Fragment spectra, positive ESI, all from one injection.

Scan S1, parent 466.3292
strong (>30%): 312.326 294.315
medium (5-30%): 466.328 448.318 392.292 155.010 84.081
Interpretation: Likely formula C23H48NO6P ([M+H]+, ion C23H49NO6P+). Class: Glycerophospholipids. RT 344 s.
Annotated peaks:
466.328 precursor
448.318 C23H47NO5P+
392.292 C20H43NO4P+
312.326 C20H42NO+
294.315 C20H40N+
155.010 C3H8O5P+
84.081 C5H10N+

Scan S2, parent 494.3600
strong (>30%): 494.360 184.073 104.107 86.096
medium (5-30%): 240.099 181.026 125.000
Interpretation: Lipid LPC O-17:1 (C25H52NO6P, [M+H]+); chains and positions are not fixed. RT 329 s.
Annotated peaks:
494.360 precursor
240.099 C8H19NO5P+
181.026 C5H10O5P+
125.000 C2H6O4P+
104.107 C5H14NO+
86.096 C5H12N+

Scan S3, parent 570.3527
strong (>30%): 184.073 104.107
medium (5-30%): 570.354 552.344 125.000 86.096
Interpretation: lysophosphatidylcholine; LPC 22:5; C30H52NO7P; [M+H]+. RT 291 s.
Annotated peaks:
570.354 precursor
552.344 C30H51NO6P+
125.000 C2H6O4P+
104.107 C5H14NO+
86.096 C5H12N+

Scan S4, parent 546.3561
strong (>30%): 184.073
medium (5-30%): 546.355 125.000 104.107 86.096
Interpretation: Fragments are those of a lysophosphatidylcholine. Mass fits LPC 20:3, C28H52NO7P, as [M+H]+. RT 287 s.
Annotated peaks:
546.355 precursor
125.000 C2H6O4P+
104.107 C5H14NO+
86.096 C5H12N+

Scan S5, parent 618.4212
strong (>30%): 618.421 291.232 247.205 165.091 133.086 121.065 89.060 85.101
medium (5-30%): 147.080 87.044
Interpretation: Likely formula C32H56O10 ([M+NH4]+, ion C32H60NO10+). RT 368 s.
Annotated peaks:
618.421 precursor
291.232 C19H31O2+
247.205 C17H27O+
165.091 C10H13O2+
147.080 C10H11O+
133.086 C6H13O3+
121.065 C8H9O+
89.060 C4H9O2+
87.044 C4H7O2+
85.101 C6H13+
Structure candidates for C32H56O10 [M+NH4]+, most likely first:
CCCCCCCCCc1ccc(OCCOCCOCCOCCOCCOCCOCCOCCC(=O)O)cc1 (0.30)
CCCCCCCCCc1ccc(OCCOCCOCCOCCOCCOCCOCCOCC(=O)OC)cc1 (0.03)
not listed (0.67)

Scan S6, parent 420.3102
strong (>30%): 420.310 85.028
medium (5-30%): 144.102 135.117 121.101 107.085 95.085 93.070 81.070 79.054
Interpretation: Lipid: CAR 18:4 (C25H41NO4, [M+H]+). RT 275 s.
Annotated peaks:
420.310 precursor
144.102 C7H14NO2+
135.117 C10H15+
121.101 C9H13+
107.085 C8H11+
95.085 C7H11+
93.070 C7H9+
85.028 C4H5O2+
81.070 C6H9+
79.054 C6H7+

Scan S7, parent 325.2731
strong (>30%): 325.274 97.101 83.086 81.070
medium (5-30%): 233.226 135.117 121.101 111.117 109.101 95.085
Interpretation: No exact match. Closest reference: MG 18:1 ([M+H-H2O]+ 339.2894), shifted by -14.0157 (-CH2). Ion formula C20H37O3+. The formula is firmer than the structure. RT 281 s.
Annotated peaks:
325.274 precursor
233.226 C17H29+
135.117 C10H15+
121.101 C9H13+
111.117 C8H15+
109.101 C8H13+
97.101 C7H13+
95.085 C7H11+
83.086 C6H11+
81.070 C6H9+

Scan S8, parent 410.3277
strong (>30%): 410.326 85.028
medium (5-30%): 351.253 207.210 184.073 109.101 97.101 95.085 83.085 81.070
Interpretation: [M+H]+ of CAR 17:2, C24H43NO4 (rule-based lipid annotation). RT 291 s.
Annotated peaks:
410.326 precursor
351.253 C21H35O4+
207.210 C15H27+
109.101 C8H13+
97.101 C7H13+
95.085 C7H11+
85.028 C4H5O2+
83.085 C6H11+
81.070 C6H9+

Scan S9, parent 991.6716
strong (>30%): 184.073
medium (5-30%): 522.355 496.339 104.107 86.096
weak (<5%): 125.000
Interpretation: Composition C48H101N2O14P2+; not identified further. Class: Glycerophospholipids. RT 294 s.
Annotated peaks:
104.107 C5H14NO+
86.096 C5H12N+

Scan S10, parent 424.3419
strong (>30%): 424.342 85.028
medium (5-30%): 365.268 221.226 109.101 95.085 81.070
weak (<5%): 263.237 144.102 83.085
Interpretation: Composition C25H46NO4+; not identified further. Class: Fatty Acyls. RT 313 s.
Annotated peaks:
424.342 precursor
365.268 C22H37O4+
221.226 C16H29+
144.102 C7H14NO2+
109.101 C8H13+
95.085 C7H11+
85.028 C4H5O2+
81.070 C6H9+

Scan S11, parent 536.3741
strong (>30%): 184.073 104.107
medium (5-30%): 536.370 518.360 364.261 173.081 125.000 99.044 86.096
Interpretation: Likely formula C27H54NO7P ([M+H]+, ion C27H55NO7P+). Class: Glycerophospholipids. RT 322 s.
Annotated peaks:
536.370 precursor
518.360 C27H53NO6P+
364.261 C18H39NO4P+
173.081 C8H13O4+
125.000 C2H6O4P+
104.107 C5H14NO+
99.044 C5H7O2+
86.096 C5H12N+
Structure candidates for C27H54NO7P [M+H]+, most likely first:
CCCCCCC1CC1CCCCCCCCCC(=O)OCC(O)COP(=O)([O-])OCC[N+](C)(C)C (0.13)
not listed (0.87)

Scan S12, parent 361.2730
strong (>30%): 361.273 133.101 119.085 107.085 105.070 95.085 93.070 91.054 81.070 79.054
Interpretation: Composition C23H37O3+; not identified further. RT 279 s.
Annotated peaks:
361.273 precursor
133.101 C10H13+
119.085 C9H11+
107.085 C8H11+
105.070 C8H9+
95.085 C7H11+
93.070 C7H9+
91.054 C7H7+
81.070 C6H9+
79.054 C6H7+

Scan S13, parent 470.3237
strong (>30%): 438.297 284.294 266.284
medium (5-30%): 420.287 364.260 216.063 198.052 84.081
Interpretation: Composition C27H45NNaO4+; not identified further. Class: Fatty Acyls. Another ion of the same compound would help confirm this. RT 296 s.
Annotated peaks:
438.297 C26H41NNaO3+
364.260 C23H35NNaO+
284.294 C18H38NO+
266.284 C18H36N+
216.063 C10H11NNaO3+
198.052 C10H9NNaO2+
84.081 C5H10N+

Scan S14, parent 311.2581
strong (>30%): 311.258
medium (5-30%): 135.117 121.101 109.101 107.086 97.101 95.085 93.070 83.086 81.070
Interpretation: Composition C19H35O3+; not identified further. Class: Glycerolipids. RT 274 s.
Annotated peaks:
311.258 precursor
135.117 C10H15+
121.101 C9H13+
109.101 C8H13+
107.086 C8H11+
97.101 C7H13+
95.085 C7H11+
93.070 C7H9+
83.086 C6H11+
81.070 C6H9+

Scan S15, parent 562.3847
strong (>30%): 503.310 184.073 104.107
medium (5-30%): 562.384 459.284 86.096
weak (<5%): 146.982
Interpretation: Likely formula C27H58NO7P ([M+Na]+, ion C27H58NNaO7P+). Class: Glycerophospholipids. RT 325 s.
Annotated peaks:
562.384 precursor
503.310 C24H49NaO7P+
459.284 C22H45NaO6P+
146.982 C2H5NaO4P+
104.107 C5H14NO+
86.096 C5H12N+

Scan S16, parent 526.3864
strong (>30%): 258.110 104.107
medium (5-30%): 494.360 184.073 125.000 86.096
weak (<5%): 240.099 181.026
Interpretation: Likely formula C26H56NO7P ([M+H]+, ion C26H57NO7P+). Class: Glycerophospholipids. RT 310 s.
Annotated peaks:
494.360 C25H53NO6P+
258.110 C8H21NO6P+
181.026 C5H10O5P+
125.000 C2H6O4P+
104.107 C5H14NO+
86.096 C5H12N+
Structure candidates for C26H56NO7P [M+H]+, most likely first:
1-O-(1-hydroxyoctadecyl)-glycero-3-phosphocholine, CCCCCCCCCCCCCCCCCC(O)OCC(O)COP(=O)([O-])OCC[N+](C)(C)C (0.19)
CCCCCCCCCCCCCCCCC(OC)OCC(O)COP(=O)([O-])OCC[N+](C)(C)C (in silico) (0.13)
not listed (0.68)

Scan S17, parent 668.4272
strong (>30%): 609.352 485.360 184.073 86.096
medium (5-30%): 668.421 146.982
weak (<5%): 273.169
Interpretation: Likely formula C34H64NO8P ([M+Na]+, ion C34H64NNaO8P+). Class: Glycerophospholipids. RT 365 s.
Annotated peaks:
668.421 precursor
609.352 C31H55NaO8P+
273.169 C14H25O5+
146.982 C2H5NaO4P+
86.096 C5H12N+

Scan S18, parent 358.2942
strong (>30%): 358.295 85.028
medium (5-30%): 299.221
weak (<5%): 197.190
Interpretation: Lipid: CAR 13:0 (C20H39NO4, [M+H]+). RT 272 s.
Annotated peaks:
358.295 precursor
299.221 C17H31O4+
85.028 C4H5O2+

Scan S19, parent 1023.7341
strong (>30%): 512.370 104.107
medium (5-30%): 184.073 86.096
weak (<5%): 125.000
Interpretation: Likely formula C25H54NO7P ([2M+H]+, ion C50H109N2O14P2+). Class: Glycerophospholipids. Another ion of the same compound would help confirm this. RT 289 s.
Annotated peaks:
125.000 C2H6O4P+
104.107 C5H14NO+
86.096 C5H12N+

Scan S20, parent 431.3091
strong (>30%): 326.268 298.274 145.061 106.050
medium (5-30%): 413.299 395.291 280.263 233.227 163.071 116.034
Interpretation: Likely formula C22H42N2O6 ([M+H]+, ion C22H43N2O6+). Class: Carboxylic acids and derivatives. RT 299 s.
Annotated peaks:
413.299 C22H41N2O5+
395.291 C22H39N2O4+
326.268 C19H36NO3+
298.274 C18H36NO2+
280.263 C18H34NO+
233.227 C17H29+
163.071 C5H11N2O4+
145.061 C5H9N2O3+
116.034 C4H6NO3+
106.050 C3H8NO3+
Structure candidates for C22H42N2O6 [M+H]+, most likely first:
N-3-hydroxy-13-methyl-hexadecanoyl glycyl-serine, CC(C)CCCCCCCCCCCC(O)CC(=O)NCC(=O)NC(CO)C(=O)O (0.30)
CCCCCCCCCCCCCCC(O)CC(=O)NCC(=O)NC(CO)C(=O)O (in silico) (0.03)
CCCC(C)CCCCCCCCCC(O)CC(=O)NCC(=O)NC(CO)C(=O)O (0.03)
not listed (0.64)

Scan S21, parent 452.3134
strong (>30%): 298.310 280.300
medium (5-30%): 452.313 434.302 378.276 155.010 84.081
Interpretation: Lipid LPE O-17:1 (C22H46NO6P, [M+H]+); chains and positions are not fixed. RT 322 s.
Annotated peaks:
452.313 precursor
434.302 C22H45NO5P+
378.276 C19H41NO4P+
298.310 C19H40NO+
280.300 C19H38N+
155.010 C3H8O5P+
84.081 C5H10N+

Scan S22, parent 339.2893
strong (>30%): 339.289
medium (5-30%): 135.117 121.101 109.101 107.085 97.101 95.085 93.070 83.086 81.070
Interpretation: Composition C21H39O3+; not identified further. Class: Glycerolipids. May be an in-source fragment. RT 293 s.
Annotated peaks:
339.289 precursor
135.117 C10H15+
121.101 C9H13+
109.101 C8H13+
107.085 C8H11+
97.101 C7H13+
95.085 C7H11+
93.070 C7H9+
83.086 C6H11+
81.070 C6H9+

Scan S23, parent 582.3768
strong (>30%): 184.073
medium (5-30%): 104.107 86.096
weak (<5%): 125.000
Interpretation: Composition C28H57NO9P+; not identified further. Class: Glycerophospholipids. RT 273 s.
Annotated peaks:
125.000 C2H6O4P+
104.107 C5H14NO+
86.096 C5H12N+

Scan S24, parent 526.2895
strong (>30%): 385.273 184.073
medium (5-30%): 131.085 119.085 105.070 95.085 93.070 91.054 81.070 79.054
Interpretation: Composition C27H45NO7P+; not identified further. Class: Glycerophospholipids. RT 278 s.
Annotated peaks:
385.273 C25H37O3+
131.085 C10H11+
119.085 C9H11+
105.070 C8H9+
95.085 C7H11+
93.070 C7H9+
91.054 C7H7+
81.070 C6H9+
79.054 C6H7+

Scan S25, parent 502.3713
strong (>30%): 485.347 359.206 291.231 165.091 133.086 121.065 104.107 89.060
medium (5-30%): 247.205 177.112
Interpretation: Composition C27H52NO7+; not identified further. Class: Benzene and substituted derivatives. RT 328 s.
Annotated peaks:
485.347 C27H49O7+
359.206 C18H31O7+
247.205 C17H27O+
165.091 C10H13O2+
121.065 C8H9O+

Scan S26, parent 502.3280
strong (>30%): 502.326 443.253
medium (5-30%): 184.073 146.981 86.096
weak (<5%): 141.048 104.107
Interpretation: Likely formula C24H50NO6P ([M+Na]+, ion C24H50NNaO6P+). RT 308 s.
Annotated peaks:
502.326 precursor
443.253 C21H41NaO6P+
146.981 C2H5NaO4P+
86.096 C5H12N+

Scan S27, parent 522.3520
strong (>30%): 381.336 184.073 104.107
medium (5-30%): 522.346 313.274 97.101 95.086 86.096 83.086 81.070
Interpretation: Composition C26H53NO7P+; not identified further. Class: Glycerophospholipids. RT 356 s.
Annotated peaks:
381.336 C24H45O3+
313.274 C19H37O3+
104.107 C5H14NO+
97.101 C7H13+
95.086 C7H11+
86.096 C5H12N+
83.086 C6H11+
81.070 C6H9+

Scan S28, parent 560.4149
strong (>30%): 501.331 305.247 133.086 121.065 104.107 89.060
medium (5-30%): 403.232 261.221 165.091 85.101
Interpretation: Composition C30H58NO8+; not identified further. RT 359 s.
Annotated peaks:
403.232 C20H35O8+
305.247 C20H33O2+
261.221 C18H29O+
165.091 C10H13O2+
121.065 C8H9O+
85.101 C6H13+

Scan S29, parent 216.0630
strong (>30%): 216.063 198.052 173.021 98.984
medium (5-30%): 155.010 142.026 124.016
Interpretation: [M+H]+ of C5H14NO6P: glycerol-3-phosphoethanolamine, NCCOP(=O)(O)OCC(O)CO. Class: Glycerophospholipids. RT 307 s.
Annotated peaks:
216.063 precursor
198.052 C5H13NO5P+
173.021 C3H10O6P+
155.010 C3H8O5P+
142.026 C2H9NO4P+
124.016 C2H7NO3P+
98.984 H4O4P+
Structure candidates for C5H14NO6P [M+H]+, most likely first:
glycerol-3-phosphoethanolamine, NCCOP(=O)(O)OCC(O)CO (0.91)
not listed (0.09)

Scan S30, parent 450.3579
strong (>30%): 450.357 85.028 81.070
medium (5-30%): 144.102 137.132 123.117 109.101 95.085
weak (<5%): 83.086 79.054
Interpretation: Fragments are those of a acylcarnitine. Mass fits CAR 20:3, C27H47NO4, as [M+H]+. RT 304 s.
Annotated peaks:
450.357 precursor
144.102 C7H14NO2+
137.132 C10H17+
123.117 C9H15+
109.101 C8H13+
95.085 C7H11+
85.028 C4H5O2+
83.086 C6H11+
81.070 C6H9+
79.054 C6H7+

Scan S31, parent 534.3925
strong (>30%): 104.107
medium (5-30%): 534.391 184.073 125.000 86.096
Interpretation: Composition C28H57NO6P+; not identified further. Class: Glycerophospholipids. RT 328 s.
Annotated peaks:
534.391 precursor
125.000 C2H6O4P+
104.107 C5H14NO+
86.096 C5H12N+

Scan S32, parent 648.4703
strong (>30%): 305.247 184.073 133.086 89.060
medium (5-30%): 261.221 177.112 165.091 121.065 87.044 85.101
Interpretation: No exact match. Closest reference: Nonoxynol-9, CCCCCCCCCc1ccc(OCCOCCOCCOCCOCCOCCOCCOCCOCCO)cc1 ([M+NH4]+ 634.4525), shifted by +14.0157 (+CH2). So [M+NH4]+ of C34H62O10. Likely change: one more CH2 (methylated form or homolog). The link is tentative. RT 344 s.
Annotated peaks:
305.247 C20H33O2+
261.221 C18H29O+
165.091 C10H13O2+
121.065 C8H9O+
87.044 C4H7O2+
85.101 C6H13+

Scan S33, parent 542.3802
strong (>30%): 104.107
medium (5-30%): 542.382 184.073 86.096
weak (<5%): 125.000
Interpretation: Composition C26H57NO8P+; not identified further. Class: Glycerophospholipids. RT 288 s.
Annotated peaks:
542.382 precursor
104.107 C5H14NO+
86.096 C5H12N+

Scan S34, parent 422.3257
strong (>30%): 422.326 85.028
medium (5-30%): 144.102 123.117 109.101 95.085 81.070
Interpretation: Composition C25H44NO4+; not identified further. Class: Fatty Acyls. RT 285 s.
Annotated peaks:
422.326 precursor
144.102 C7H14NO2+
123.117 C9H15+
109.101 C8H13+
95.085 C7H11+
85.028 C4H5O2+
81.070 C6H9+

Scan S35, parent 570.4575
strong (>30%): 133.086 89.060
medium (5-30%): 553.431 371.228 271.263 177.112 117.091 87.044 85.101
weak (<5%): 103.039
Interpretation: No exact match. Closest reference: Polidocanol, CCCCCCCCCCCCOCCOCCOCCOCCOCCOCCOCCOCCOCCO ([M+NH4]+ 600.4681), shifted by -30.0106 (-CH2O). Formula C29H60O9, [M+NH4]+. The scaffold is a hypothesis. RT 373 s.
Annotated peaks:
553.431 C29H61O9+
371.228 C16H35O9+
271.263 C17H35O2+
177.112 C8H17O4+
133.086 C6H13O3+
117.091 C6H13O2+
89.060 C4H9O2+
87.044 C4H7O2+
85.101 C6H13+

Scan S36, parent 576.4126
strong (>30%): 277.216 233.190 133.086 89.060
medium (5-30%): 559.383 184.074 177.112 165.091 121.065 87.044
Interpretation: Composition C30H58NO9+; not identified further. RT 311 s.
Annotated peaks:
559.383 C30H55O9+
277.216 C18H29O2+
233.190 C16H25O+
177.112 C8H17O4+
165.091 C10H13O2+
133.086 C6H13O3+
121.065 C8H9O+
89.060 C4H9O2+
87.044 C4H7O2+

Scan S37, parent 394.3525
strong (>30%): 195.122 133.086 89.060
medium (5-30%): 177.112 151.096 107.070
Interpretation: Likely formula C21H44O5 ([M+NH4]+, ion C21H48NO5+). Class: Organooxygen compounds. RT 375 s.
Annotated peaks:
195.122 C8H19O5+
151.096 C6H15O4+
107.070 C4H11O3+
Structure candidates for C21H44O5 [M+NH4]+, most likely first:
2-[2-[2-(2-tridecoxyethoxy)ethoxy]ethoxy]ethanol, CCCCCCCCCCCCCOCCOCCOCCOCCO (0.13)
2-[2-[2-(2-tridecan-7-yloxyethoxy)ethoxy]ethoxy]ethanol, CCCCCCC(CCCCCC)OCCOCCOCCOCCO (0.06)
CCCCCCCCCCCC(C)OCCOCCOCCOCCO (in silico) (0.04)
not listed (0.77)

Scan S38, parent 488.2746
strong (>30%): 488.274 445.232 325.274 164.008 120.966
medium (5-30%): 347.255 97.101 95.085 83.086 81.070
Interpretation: Composition C22H44NNaO7P+; not identified further. Class: Glycerophospholipids. RT 282 s.
Annotated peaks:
488.274 precursor
445.232 C20H39NaO7P+
347.255 C20H36NaO3+
325.274 C20H37O3+
164.008 C2H8NNaO4P+
97.101 C7H13+
95.085 C7H11+
83.086 C6H11+
81.070 C6H9+

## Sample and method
Organism: Tunicata
Instrument: 6545 Q-TOF LC/MS
Preparation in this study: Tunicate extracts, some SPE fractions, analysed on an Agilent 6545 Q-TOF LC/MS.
Material: tunicate
Method: Agilent 6545 Q-TOF LC/MS
Dataset: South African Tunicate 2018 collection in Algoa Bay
